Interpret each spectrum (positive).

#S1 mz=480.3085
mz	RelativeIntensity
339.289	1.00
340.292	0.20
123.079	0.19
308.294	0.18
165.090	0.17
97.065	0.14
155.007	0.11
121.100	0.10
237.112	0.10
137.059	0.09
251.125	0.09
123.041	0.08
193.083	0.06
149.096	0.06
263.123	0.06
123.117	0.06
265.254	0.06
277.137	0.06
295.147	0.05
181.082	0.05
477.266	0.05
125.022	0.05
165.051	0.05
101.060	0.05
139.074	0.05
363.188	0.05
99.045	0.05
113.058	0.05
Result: Fragment formulas: 339.289 C21H39O3+, 308.294 C20H38NO+, 165.090 C10H13O2+, 97.065 C6H9O+. Fragments are those of a lysophosphatidylethanolamine. Mass fits LPE 18:1, C23H46NO7P, as [M+H]+. RT 7.1 min.

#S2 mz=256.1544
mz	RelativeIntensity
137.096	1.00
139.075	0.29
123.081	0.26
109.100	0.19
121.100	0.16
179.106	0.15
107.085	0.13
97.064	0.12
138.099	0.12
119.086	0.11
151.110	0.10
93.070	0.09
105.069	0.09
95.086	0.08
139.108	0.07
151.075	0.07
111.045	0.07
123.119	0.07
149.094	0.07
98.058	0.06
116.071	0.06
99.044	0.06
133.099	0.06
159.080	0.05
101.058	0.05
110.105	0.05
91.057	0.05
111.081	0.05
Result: Ion formula C13H22NO4+; adduct and structure open. Confidence 0.97. RT 9.7 min.

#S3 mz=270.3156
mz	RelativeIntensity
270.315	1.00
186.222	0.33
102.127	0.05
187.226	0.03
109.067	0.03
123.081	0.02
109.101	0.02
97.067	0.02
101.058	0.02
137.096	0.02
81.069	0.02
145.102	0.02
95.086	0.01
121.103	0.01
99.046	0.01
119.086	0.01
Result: Ion formula C18H40N+; adduct and structure open. Likely class: Organonitrogen compounds. Confidence 0.94. RT 6.8 min.

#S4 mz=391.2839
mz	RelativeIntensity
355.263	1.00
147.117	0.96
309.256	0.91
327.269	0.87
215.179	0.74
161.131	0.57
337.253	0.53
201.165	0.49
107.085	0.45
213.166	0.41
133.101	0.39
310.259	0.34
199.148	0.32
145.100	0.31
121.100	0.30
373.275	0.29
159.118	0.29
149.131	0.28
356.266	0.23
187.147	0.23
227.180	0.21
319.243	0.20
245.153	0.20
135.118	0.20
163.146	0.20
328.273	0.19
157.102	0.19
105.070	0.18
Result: Level 2: 12-Ketolithocholic acid | C24H38O4 | [M+H]+ | CC(CCC(=O)O)C1CCC2C3CCC4CC(O)CCC4(C)C3CC(=O)C12C. RT 6.0 min.

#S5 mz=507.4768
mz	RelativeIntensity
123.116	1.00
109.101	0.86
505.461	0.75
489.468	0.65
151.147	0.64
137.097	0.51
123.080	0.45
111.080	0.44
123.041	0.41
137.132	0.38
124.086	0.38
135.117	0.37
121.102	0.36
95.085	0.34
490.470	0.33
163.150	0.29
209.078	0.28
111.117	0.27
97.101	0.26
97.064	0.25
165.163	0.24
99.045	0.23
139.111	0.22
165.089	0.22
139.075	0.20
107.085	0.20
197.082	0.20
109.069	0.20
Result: Best formula C33H62O3 as [M+H]+; not identified further. RT 10.4 min.

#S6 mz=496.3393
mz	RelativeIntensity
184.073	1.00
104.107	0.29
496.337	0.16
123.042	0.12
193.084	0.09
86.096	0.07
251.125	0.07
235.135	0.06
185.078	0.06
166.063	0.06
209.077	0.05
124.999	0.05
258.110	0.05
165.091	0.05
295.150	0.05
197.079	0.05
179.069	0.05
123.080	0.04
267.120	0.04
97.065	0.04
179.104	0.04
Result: LPC 16:0, C24H50NO7P, [M+H]+; lysophosphatidylcholine by its class-specific fragments. The spectrum gives chain length, not branching or attachment site. RT 7.0 min.

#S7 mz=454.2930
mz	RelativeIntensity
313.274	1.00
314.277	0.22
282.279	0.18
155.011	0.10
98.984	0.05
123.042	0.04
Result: Main product ions: 313.274 C19H37O3+, 282.279 C18H36NO+, 155.011 C3H8O5P+, 98.984 H4O4P+. [M+H]+ of LPE 16:0, C21H44NO7P (rule-based lipid annotation). Branching and the place of the chain on the backbone are not determined. RT 6.9 min.

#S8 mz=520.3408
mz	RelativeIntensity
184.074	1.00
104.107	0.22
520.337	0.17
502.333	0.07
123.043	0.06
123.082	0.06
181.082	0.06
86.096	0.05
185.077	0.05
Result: Assigned ions: 184.074 C5H15NO4P+, 104.107 C5H14NO+, 86.096 C5H12N+. Level 3: LPC 18:2 | C26H50NO7P | [M+H]+. The chain is known only by its carbons and double bonds. RT 6.8 min.

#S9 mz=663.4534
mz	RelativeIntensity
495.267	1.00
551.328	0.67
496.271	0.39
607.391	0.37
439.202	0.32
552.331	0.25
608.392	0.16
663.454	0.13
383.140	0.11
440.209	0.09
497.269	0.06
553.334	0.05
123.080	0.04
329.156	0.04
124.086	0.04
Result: Neutral formula C42H63O4P ([M+H]+); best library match Tris(2,4-di-tert-butylphenyl)phosphate, SMILES CC(C)(C)c1ccc(OP(=O)(Oc2ccc(C(C)(C)C)cc2C(C)(C)C)Oc2ccc(C(C)(C)C)cc2C(C)(C)C)c(C(C)(C)C)c1. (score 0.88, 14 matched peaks). RT 11.5 min.

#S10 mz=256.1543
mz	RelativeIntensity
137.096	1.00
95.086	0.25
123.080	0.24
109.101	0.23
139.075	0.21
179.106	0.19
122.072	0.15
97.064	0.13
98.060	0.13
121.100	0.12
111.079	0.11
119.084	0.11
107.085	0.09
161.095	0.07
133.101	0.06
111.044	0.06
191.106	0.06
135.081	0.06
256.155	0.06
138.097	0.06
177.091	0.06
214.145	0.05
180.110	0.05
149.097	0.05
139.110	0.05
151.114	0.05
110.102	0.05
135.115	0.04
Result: Ion formula C13H22NO4+; adduct and structure open. Confidence 0.97. RT 10.3 min.

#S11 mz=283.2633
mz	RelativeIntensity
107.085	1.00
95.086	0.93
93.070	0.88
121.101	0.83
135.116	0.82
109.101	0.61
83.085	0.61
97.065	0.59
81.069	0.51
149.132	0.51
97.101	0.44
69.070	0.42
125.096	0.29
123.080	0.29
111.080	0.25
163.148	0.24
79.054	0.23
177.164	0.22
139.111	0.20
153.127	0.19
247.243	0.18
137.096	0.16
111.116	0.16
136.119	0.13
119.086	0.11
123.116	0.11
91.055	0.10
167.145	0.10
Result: Likely formula C18H34O2 ([M+H]+, ion C18H35O2+). Confidence 0.85. RT 7.6 min.

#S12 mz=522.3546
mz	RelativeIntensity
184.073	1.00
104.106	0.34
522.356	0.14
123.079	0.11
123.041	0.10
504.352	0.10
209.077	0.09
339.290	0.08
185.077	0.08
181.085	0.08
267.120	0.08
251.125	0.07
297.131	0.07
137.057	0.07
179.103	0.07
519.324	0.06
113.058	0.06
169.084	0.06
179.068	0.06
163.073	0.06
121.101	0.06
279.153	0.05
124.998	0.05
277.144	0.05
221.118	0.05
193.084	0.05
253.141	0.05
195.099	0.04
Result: [M+H]+ of LPC 18:1, C26H52NO7P (rule-based lipid annotation). RT 7.2 min.

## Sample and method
Organism listed for the study: Homo sapiens
Instrument: maXis
This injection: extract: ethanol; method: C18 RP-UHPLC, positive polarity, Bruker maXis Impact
Data set: CIAO C18-LC-MS/MS Positive Polarity
Keywords: fecal, plasma, food
MassIVE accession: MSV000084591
